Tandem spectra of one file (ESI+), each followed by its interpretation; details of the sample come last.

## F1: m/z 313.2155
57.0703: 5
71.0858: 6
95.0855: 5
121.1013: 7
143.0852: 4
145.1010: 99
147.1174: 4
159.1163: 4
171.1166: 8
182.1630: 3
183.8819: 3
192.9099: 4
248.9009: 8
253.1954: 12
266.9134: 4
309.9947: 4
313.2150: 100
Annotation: The ion is C21H29O2+. Retention 6.2 min.
Peak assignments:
  57.0703 C4H9+
  71.0858 C5H11+
  95.0855 C7H11+
  121.1013 C9H13+
  145.1010 C11H13+
  159.1163 C12H15+
  171.1166 C13H15+
  253.1954 C19H25+ (loss of C2H4O2)
  313.2150 C21H29O2+ (precursor)

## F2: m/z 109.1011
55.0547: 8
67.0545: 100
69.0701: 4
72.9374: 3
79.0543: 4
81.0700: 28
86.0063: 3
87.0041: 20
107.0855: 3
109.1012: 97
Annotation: The ion is C8H13+. Retention 5.6 min.
Peak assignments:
  55.0547 C4H7+ (loss of C4H6)
  67.0545 C5H7+ (loss of C3H6)
  69.0701 C5H9+ (loss of C3H4)
  79.0543 C6H7+ (loss of C2H6)
  81.0700 C6H9+ (loss of C2H4)
  109.1012 C8H13+ (precursor)

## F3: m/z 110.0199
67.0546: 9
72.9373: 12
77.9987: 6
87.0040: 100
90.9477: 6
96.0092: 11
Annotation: No confident match or formula. Retention 5.8 min.

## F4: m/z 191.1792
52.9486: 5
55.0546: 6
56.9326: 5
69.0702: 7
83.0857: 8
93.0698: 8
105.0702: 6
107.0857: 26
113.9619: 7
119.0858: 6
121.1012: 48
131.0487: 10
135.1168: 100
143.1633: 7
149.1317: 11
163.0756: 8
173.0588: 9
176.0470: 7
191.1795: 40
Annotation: The ion is C14H23+. Retention 5.6 min.
Peak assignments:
  55.0546 C4H7+
  69.0702 C5H9+
  83.0857 C6H11+
  93.0698 C7H9+ (loss of C7H14)
  105.0702 C8H9+ (loss of C6H14)
  107.0857 C8H11+ (loss of C6H12)
  119.0858 C9H11+ (loss of C5H12)
  121.1012 C9H13+ (loss of C5H10)
  135.1168 C10H15+ (loss of C4H8)
  149.1317 C11H17+ (loss of C3H6)
  191.1795 C14H23+ (precursor)
Candidates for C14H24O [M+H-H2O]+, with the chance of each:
  CC(C)=CC1(O)C2(C)CCC(C2)C1(C)C, p=8%
  2-methyl-4-(2,6,6-trimethylcyclohexen-1-yl)but-3-en-2-ol, CC1=C(C=CC(C)(C)O)C(C)(C)CCC1, p=4%
  1,2,3,3,5,6-hexamethylbicyclo[2.2.2]oct-5-en-2-ol, CC1=C(C)C2(C)CCC1C(C)(C)C2(C)O, p=3%
  other, p=85%

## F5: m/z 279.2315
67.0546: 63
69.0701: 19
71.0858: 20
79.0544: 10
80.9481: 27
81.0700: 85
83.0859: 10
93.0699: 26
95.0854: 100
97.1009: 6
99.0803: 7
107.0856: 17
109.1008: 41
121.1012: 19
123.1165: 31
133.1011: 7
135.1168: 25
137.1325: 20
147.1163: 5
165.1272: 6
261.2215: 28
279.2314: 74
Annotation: The ion is C18H31O2+. Likely class: Fatty Acyls. Retention 6.9 min.
Peak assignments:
  67.0546 C5H7+
  69.0701 C5H9+
  71.0858 C5H11+
  79.0544 C6H7+
  81.0700 C6H9+
  83.0859 C6H11+
  93.0699 C7H9+
  95.0854 C7H11+
  97.1009 C7H13+
  99.0803 C6H11O+
  107.0856 C8H11+
  109.1008 C8H13+
  121.1012 C9H13+
  123.1165 C9H15+
  133.1011 C10H13+
  135.1168 C10H15+
  137.1325 C10H17+
  147.1163 C11H15+
  165.1272 C11H17O+
  261.2215 C18H29O+ (loss of H2O)
  279.2314 C18H31O2+ (precursor)

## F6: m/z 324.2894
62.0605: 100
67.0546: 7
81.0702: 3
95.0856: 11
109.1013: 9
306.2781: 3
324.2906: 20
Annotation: [M+H]+ of NAE 18:2, C20H37NO2. Retention 7.0 min.
Peak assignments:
  62.0605 C2H8NO+
  67.0546 C5H7+
  95.0856 C7H11+
  109.1013 C8H13+
  324.2906 C20H38NO2+ (precursor)

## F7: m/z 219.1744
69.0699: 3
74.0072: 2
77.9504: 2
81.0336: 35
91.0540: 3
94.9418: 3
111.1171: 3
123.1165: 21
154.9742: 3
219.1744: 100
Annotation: The ion is C15H23O+. Retention 7.5 min.
Peak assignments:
  69.0699 C5H9+
  81.0336 C5H5O+
  91.0540 C7H7+
  111.1171 C8H15+
  123.1165 C9H15+ (loss of C6H8O)
  219.1744 C15H23O+ (precursor)
Candidates, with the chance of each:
  2-[2-(furan-2-yl)ethyl]-1,3,3-trimethylcyclohexan-1-ol, CC1(C)CCCC(C)(O)C1CCc1ccco1 as [M+H-H2O]+, p=6%
  Microcionin 3, CC1CCCC(C)(C)C1=CCc1ccoc1 as [M+H]+, p=4%
  CC1(C)CCCC(C)(O)C1CCc1ccoc1 as [M+H-H2O]+ (in silico), p=4%
  other, p=86%

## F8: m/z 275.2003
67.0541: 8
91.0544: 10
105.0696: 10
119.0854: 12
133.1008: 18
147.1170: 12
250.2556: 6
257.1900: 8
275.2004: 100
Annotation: The ion is C18H27O2+. Retention 6.2 min.
Peak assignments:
  67.0541 C5H7+
  91.0544 C7H7+
  105.0696 C8H9+
  119.0854 C9H11+
  133.1008 C10H13+
  147.1170 C11H15+
  257.1900 C18H25O+ (loss of H2O)
  275.2004 C18H27O2+ (precursor)

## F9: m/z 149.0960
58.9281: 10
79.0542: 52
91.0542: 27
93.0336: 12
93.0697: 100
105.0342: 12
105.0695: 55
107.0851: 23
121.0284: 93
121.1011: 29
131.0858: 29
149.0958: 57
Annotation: The ion is C10H13O+. Retention 7.0 min.
Peak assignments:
  79.0542 C6H7+ (loss of C4H6O)
  91.0542 C7H7+ (loss of C3H6O)
  93.0336 C6H5O+ (loss of C4H8)
  93.0697 C7H9+ (loss of C3H4O)
  105.0342 C7H5O+ (loss of C3H8)
  105.0695 C8H9+ (loss of C2H4O)
  107.0851 C8H11+ (loss of C2H2O)
  121.1011 C9H13+ (loss of CO)
  131.0858 C10H11+ (loss of H2O)
  149.0958 C10H13O+ (precursor)
Candidates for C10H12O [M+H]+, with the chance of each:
  Mesitaldehyde, Cc1cc(C)c(C=O)c(C)c1, p=6%
  Cuminaldehyde, CC(C)c1ccc(C=O)cc1, p=3%
  2,4,5-trimethylbenzaldehyde, Cc1cc(C)c(C=O)cc1C, p=3%
  other, p=88%

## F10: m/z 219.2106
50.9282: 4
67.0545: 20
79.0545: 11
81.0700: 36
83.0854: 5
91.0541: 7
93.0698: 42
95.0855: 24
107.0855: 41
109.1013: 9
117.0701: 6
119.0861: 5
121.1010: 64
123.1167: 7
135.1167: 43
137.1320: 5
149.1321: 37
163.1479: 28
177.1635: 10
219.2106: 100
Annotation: The ion is C16H27+. Retention 6.2 min.
Peak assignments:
  67.0545 C5H7+
  79.0545 C6H7+
  81.0700 C6H9+
  83.0854 C6H11+
  91.0541 C7H7+
  93.0698 C7H9+
  95.0855 C7H11+
  107.0855 C8H11+
  109.1013 C8H13+
  119.0861 C9H11+
  121.1010 C9H13+ (loss of C7H14)
  123.1167 C9H15+ (loss of C7H12)
  135.1167 C10H15+ (loss of C6H12)
  137.1320 C10H17+ (loss of C6H10)
  149.1321 C11H17+ (loss of C5H10)
  163.1479 C12H19+ (loss of C4H8)
  177.1635 C13H21+ (loss of C3H6)
  219.2106 C16H27+ (precursor)

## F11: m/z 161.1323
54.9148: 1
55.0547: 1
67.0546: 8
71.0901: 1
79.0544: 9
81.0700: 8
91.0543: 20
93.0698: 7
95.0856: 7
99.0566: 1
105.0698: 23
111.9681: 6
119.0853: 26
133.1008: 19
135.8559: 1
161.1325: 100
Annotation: The ion is C12H17+. Retention 6.5 min.
Peak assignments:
  55.0547 C4H7+
  67.0546 C5H7+ (loss of C7H10)
  79.0544 C6H7+ (loss of C6H10)
  81.0700 C6H9+ (loss of C6H8)
  91.0543 C7H7+ (loss of C5H10)
  93.0698 C7H9+ (loss of C5H8)
  95.0856 C7H11+ (loss of C5H6)
  105.0698 C8H9+ (loss of C4H8)
  119.0853 C9H11+ (loss of C3H6)
  133.1008 C10H13+ (loss of C2H4)
  161.1325 C12H17+ (precursor)

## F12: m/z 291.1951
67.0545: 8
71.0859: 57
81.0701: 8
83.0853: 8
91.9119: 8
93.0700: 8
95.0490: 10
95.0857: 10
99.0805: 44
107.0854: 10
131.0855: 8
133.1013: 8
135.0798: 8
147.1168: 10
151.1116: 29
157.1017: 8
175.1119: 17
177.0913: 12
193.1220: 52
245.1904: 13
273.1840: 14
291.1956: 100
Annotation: The ion is C18H27O3+. Retention 5.7 min.
Peak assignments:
  67.0545 C5H7+
  71.0859 C5H11+
  81.0701 C6H9+
  83.0853 C6H11+
  93.0700 C7H9+
  95.0490 C6H7O+
  95.0857 C7H11+
  99.0805 C6H11O+
  107.0854 C8H11+
  131.0855 C10H11+
  133.1013 C10H13+
  135.0798 C9H11O+
  147.1168 C11H15+
  151.1116 C10H15O+
  157.1017 C12H13+
  175.1119 C12H15O+
  177.0913 C11H13O2+
  193.1220 C12H17O2+ (loss of C6H10O)
  245.1904 C17H25O+ (loss of CH2O2)
  273.1840 C18H25O2+ (loss of H2O)
  291.1956 C18H27O3+ (precursor)

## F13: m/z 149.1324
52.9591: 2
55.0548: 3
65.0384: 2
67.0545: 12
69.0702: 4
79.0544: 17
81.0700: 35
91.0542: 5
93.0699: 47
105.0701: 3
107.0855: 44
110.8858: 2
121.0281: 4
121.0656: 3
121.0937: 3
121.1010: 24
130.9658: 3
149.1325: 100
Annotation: The ion is C11H17+. Retention 5.6 min.
Peak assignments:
  55.0548 C4H7+ (loss of C7H10)
  67.0545 C5H7+ (loss of C6H10)
  69.0702 C5H9+ (loss of C6H8)
  79.0544 C6H7+ (loss of C5H10)
  81.0700 C6H9+ (loss of C5H8)
  91.0542 C7H7+ (loss of C4H10)
  93.0699 C7H9+ (loss of C4H8)
  105.0701 C8H9+ (loss of C3H8)
  107.0855 C8H11+ (loss of C3H6)
  121.1010 C9H13+ (loss of C2H4)
  149.1325 C11H17+ (precursor)

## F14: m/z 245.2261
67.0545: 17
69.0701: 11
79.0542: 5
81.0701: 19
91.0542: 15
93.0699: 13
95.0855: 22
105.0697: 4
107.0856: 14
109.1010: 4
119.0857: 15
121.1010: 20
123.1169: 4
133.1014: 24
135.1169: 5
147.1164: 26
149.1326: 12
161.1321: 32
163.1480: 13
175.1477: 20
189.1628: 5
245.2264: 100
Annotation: The ion is C18H29+. Retention 6.4 min.
Peak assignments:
  67.0545 C5H7+
  69.0701 C5H9+
  79.0542 C6H7+
  81.0701 C6H9+
  91.0542 C7H7+
  93.0699 C7H9+
  95.0855 C7H11+
  105.0697 C8H9+
  107.0856 C8H11+
  109.1010 C8H13+
  119.0857 C9H11+
  121.1010 C9H13+
  123.1169 C9H15+
  133.1014 C10H13+
  135.1169 C10H15+
  147.1164 C11H15+ (loss of C7H14)
  149.1326 C11H17+ (loss of C7H12)
  161.1321 C12H17+ (loss of C6H12)
  163.1480 C12H19+ (loss of C6H10)
  175.1477 C13H19+ (loss of C5H10)
  189.1628 C14H21+ (loss of C4H8)
  245.2264 C18H29+ (precursor)

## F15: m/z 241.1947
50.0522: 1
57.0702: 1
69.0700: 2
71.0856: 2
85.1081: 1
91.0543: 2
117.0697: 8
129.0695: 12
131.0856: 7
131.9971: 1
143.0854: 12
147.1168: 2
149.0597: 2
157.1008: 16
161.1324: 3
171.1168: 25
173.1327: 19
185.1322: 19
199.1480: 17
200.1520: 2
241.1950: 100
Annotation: The ion is C18H25+. Retention 6.6 min.
Peak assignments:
  57.0702 C4H9+
  69.0700 C5H9+
  71.0856 C5H11+
  91.0543 C7H7+
  117.0697 C9H9+
  129.0695 C10H9+
  131.0856 C10H11+
  143.0854 C11H11+ (loss of C7H14)
  147.1168 C11H15+ (loss of C7H10)
  157.1008 C12H13+ (loss of C6H12)
  161.1324 C12H17+ (loss of C6H8)
  171.1168 C13H15+ (loss of C5H10)
  173.1327 C13H17+ (loss of C5H8)
  185.1322 C14H17+ (loss of C4H8)
  199.1480 C15H19+ (loss of C3H6)
  241.1950 C18H25+ (precursor)

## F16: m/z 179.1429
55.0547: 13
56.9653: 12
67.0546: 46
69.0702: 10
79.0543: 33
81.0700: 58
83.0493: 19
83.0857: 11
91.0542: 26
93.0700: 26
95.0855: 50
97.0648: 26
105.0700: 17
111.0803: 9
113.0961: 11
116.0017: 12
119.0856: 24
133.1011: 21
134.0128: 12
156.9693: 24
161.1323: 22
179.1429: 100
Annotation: The ion is C12H19O+. Retention 6.5 min.
Peak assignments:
  55.0547 C4H7+
  67.0546 C5H7+
  69.0702 C5H9+
  79.0543 C6H7+
  81.0700 C6H9+ (loss of C6H10O)
  83.0493 C5H7O+ (loss of C7H12)
  83.0857 C6H11+ (loss of C6H8O)
  91.0542 C7H7+ (loss of C5H12O)
  93.0700 C7H9+ (loss of C5H10O)
  95.0855 C7H11+ (loss of C5H8O)
  97.0648 C6H9O+ (loss of C6H10)
  105.0700 C8H9+ (loss of C4H10O)
  111.0803 C7H11O+ (loss of C5H8)
  113.0961 C7H13O+ (loss of C5H6)
  119.0856 C9H11+ (loss of C3H8O)
  133.1011 C10H13+ (loss of C2H6O)
  161.1323 C12H17+ (loss of H2O)
  179.1429 C12H19O+ (precursor)

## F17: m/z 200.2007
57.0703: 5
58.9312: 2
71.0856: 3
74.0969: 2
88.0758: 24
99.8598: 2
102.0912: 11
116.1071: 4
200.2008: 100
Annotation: Likely formula C12H25NO ([M+H]+, ion C12H26NO+). Likely class: Fatty Acyls. Retention 6.0 min.
Peak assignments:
  57.0703 C4H9+
  71.0856 C5H11+
  74.0969 C4H12N+
  88.0758 C4H10NO+
  102.0912 C5H12NO+ (loss of C7H14)
  116.1071 C6H14NO+ (loss of C6H12)
  200.2008 C12H26NO+ (precursor)
Candidates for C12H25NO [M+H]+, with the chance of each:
  Dodecanamide, CCCCCCCCCCCC(N)=O, p=38%
  N,N-Dimethyldecanamide, CCCCCCCCCC(=O)N(C)C, p=6%
  other, p=56%

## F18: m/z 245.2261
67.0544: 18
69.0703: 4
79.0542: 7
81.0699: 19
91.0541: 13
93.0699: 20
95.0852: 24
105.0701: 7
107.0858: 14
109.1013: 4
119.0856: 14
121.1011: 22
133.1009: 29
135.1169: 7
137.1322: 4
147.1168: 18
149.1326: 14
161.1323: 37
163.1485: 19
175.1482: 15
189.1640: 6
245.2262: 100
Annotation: The ion is C18H29+. Retention 7.3 min.
Peak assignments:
  67.0544 C5H7+
  69.0703 C5H9+
  79.0542 C6H7+
  81.0699 C6H9+
  91.0541 C7H7+
  93.0699 C7H9+
  95.0852 C7H11+
  105.0701 C8H9+
  107.0858 C8H11+
  109.1013 C8H13+
  119.0856 C9H11+
  121.1011 C9H13+
  133.1009 C10H13+
  135.1169 C10H15+
  137.1322 C10H17+
  147.1168 C11H15+ (loss of C7H14)
  149.1326 C11H17+ (loss of C7H12)
  161.1323 C12H17+ (loss of C6H12)
  163.1485 C12H19+ (loss of C6H10)
  175.1482 C13H19+ (loss of C5H10)
  189.1640 C14H21+ (loss of C4H8)
  245.2262 C18H29+ (precursor)

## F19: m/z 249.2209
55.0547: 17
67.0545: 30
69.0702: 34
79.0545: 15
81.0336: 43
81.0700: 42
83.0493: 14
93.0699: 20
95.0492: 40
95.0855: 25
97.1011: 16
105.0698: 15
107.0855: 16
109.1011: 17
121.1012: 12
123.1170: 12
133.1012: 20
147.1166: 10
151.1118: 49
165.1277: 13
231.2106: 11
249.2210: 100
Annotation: The ion is C17H29O+. Retention 6.6 min.
Peak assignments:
  55.0547 C4H7+
  67.0545 C5H7+
  69.0702 C5H9+
  79.0545 C6H7+
  81.0336 C5H5O+
  81.0700 C6H9+
  83.0493 C5H7O+
  93.0699 C7H9+
  95.0492 C6H7O+
  95.0855 C7H11+
  97.1011 C7H13+
  105.0698 C8H9+
  107.0855 C8H11+
  109.1011 C8H13+
  121.1012 C9H13+
  123.1170 C9H15+
  133.1012 C10H13+
  147.1166 C11H15+
  151.1118 C10H15O+ (loss of C7H14)
  165.1277 C11H17O+ (loss of C6H12)
  231.2106 C17H27+ (loss of H2O)
  249.2210 C17H29O+ (precursor)

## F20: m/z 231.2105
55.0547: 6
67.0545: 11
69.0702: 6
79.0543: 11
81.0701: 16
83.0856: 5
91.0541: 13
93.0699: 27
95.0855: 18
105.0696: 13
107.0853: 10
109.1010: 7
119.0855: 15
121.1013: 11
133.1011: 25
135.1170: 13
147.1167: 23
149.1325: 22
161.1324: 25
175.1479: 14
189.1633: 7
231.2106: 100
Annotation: The ion is C17H27+. Retention 6.6 min.
Peak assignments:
  55.0547 C4H7+
  67.0545 C5H7+
  69.0702 C5H9+
  79.0543 C6H7+
  81.0701 C6H9+
  83.0856 C6H11+
  91.0541 C7H7+
  93.0699 C7H9+
  95.0855 C7H11+
  105.0696 C8H9+
  107.0853 C8H11+
  109.1010 C8H13+
  119.0855 C9H11+
  121.1013 C9H13+
  133.1011 C10H13+ (loss of C7H14)
  135.1170 C10H15+ (loss of C7H12)
  147.1167 C11H15+ (loss of C6H12)
  149.1325 C11H17+ (loss of C6H10)
  161.1324 C12H17+ (loss of C5H10)
  175.1479 C13H19+ (loss of C4H8)
  189.1633 C14H21+ (loss of C3H6)
  231.2106 C17H27+ (precursor)

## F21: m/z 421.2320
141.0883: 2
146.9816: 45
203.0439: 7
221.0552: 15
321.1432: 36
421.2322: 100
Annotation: Likely formula C18H39O7P ([M+Na]+, ion C18H39NaO7P+). Likely class: Organic phosphoric acids and derivatives. Retention 6.6 min.
Peak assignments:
  146.9816 C2H5NaO4P+
  203.0439 C6H13NaO4P+
  221.0552 C6H15NaO5P+
  321.1432 C12H27NaO6P+
  421.2322 C18H39NaO7P+ (precursor)
Candidates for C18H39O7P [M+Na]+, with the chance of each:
  Tri(butoxyethyl)phosphate, CCCCOCCOP(=O)(OCCOCCCC)OCCOCCCC, p=17%
  other, p=83%

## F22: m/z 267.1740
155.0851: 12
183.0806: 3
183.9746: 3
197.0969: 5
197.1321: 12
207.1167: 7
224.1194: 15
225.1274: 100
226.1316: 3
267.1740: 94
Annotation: The ion is C19H23O+. Retention 6.9 min.
Peak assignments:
  155.0851 C12H11+
  197.0969 C14H13O+ (loss of C5H10)
  197.1321 C15H17+ (loss of C4H6O)
  207.1167 C16H15+ (loss of C3H8O)
  224.1194 C16H16O+•
  225.1274 C16H17O+ (loss of C3H6)
  267.1740 C19H23O+ (precursor)

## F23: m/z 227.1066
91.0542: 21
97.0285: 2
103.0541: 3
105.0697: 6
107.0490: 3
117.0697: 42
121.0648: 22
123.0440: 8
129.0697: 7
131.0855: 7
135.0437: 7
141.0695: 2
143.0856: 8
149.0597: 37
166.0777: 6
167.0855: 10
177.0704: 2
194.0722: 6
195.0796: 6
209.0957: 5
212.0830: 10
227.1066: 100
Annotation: The ion is C15H15O2+. Likely class: Stilbenes. Retention 5.5 min.
Peak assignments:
  91.0542 C7H7+
  97.0285 C5H5O2+
  103.0541 C8H7+
  105.0697 C8H9+
  107.0490 C7H7O+
  117.0697 C9H9+
  121.0648 C8H9O+
  123.0440 C7H7O2+
  129.0697 C10H9+ (loss of C5H6O2)
  131.0855 C10H11+ (loss of C5H4O2)
  135.0437 C8H7O2+ (loss of C7H8)
  141.0695 C11H9+ (loss of C4H6O2)
  143.0856 C11H11+ (loss of C4H4O2)
  149.0597 C9H9O2+ (loss of C6H6)
  166.0777 C13H10+•
  167.0855 C13H11+ (loss of C2H4O2)
  177.0704 C14H9+ (loss of CH6O2)
  194.0722 C14H10O+•
  195.0796 C14H11O+ (loss of CH4O)
  209.0957 C15H13O+ (loss of H2O)
  212.0830 C14H12O2+•
  227.1066 C15H15O2+ (precursor)

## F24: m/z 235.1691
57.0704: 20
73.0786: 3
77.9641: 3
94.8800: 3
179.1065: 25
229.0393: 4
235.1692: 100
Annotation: Likely formula C15H22O2 ([M+H]+, ion C15H23O2+). Retention 6.3 min.
Peak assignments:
  57.0704 C4H9+
  179.1065 C11H15O2+ (loss of C4H8)
  235.1692 C15H23O2+ (precursor)
Candidates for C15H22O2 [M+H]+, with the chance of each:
  3,5-Ditert-butyl-4-hydroxybenzaldehyde, CC(C)(C)c1cc(C=O)cc(C(C)(C)C)c1O, p=47%
  3,5-Di-tert-butylsalicylaldehyde, CC(C)(C)c1cc(C=O)c(O)c(C(C)(C)C)c1, p=6%
  1-(4-butoxyphenyl)pentan-1-one, CCCCOc1ccc(C(=O)CCCC)cc1, p=3%
  other, p=44%

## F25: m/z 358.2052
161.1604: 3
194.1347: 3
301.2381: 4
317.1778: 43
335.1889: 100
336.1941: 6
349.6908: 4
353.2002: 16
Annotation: No confident match or formula. Retention 6.3 min.

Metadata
Organism or sample type: Mus musculus
Mass spectrometer: Q Exactive
Method: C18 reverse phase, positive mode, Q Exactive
Social defeat: SD
Setting: chronic disruption of rhythms
Time: day -1
Strain: C57BL/6N
Material: feces
Latitude and longitude as deposited: 40.10 N, 107.25 W
Treatment: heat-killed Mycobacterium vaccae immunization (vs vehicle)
Dataset: ONR Primary - Stool
Tags: GNPS, stool, sleep, metabolomics
